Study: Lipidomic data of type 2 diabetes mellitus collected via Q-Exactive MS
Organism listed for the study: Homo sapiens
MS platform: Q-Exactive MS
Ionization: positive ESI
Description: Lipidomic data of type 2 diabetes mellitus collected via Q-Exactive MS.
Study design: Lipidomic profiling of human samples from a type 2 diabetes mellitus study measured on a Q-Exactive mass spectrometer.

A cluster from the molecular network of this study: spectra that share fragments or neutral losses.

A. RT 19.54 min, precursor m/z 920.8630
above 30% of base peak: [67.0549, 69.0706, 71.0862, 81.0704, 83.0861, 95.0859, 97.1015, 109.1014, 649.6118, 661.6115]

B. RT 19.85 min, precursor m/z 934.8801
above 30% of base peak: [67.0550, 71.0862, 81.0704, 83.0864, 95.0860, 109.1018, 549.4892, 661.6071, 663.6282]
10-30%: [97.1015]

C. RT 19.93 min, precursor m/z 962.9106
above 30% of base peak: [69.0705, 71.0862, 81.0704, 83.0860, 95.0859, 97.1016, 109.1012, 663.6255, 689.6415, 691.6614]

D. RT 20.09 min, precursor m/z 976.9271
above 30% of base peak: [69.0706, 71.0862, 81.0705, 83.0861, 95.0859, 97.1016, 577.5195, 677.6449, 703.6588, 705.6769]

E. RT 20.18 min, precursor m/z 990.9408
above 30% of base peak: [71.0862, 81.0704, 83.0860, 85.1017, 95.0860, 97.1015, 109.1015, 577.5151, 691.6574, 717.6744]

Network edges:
C vs A: delta m/z 42.0476, +C3H6
B vs A: delta m/z 14.0170, +CH2
D vs C: delta m/z 14.0165, +CH2
E vs C: delta m/z 28.0302, +C2H4

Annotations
A: Main product ions: 95.0859 C7H11+, 81.0704 C6H9+. [M+NH4]+ of TG 55:1, C58H110O6 (rule-based lipid annotation). Only the total of carbons and double bonds is known.
C: The ion is C61H120NO6+. Class: Glycerolipids.
B: Assigned ions: 663.6282 C43H83O4+, 549.4892 C35H65O4+, 95.0860 C7H11+, 81.0704 C6H9+, 71.0862 C5H11+, 67.0550 C5H7+. Ion formula probably C59H116NO6+.
D: Fragment formulas: 677.6449 C44H85O4+, 577.5195 C37H69O4+, 95.0859 C7H11+, 83.0861 C6H11+, 81.0705 C6H9+, 71.0862 C5H11+. Lipid: TG 59:1 (C62H118O6, [M+NH4]+).
E: Ion formula probably C63H124NO6+.
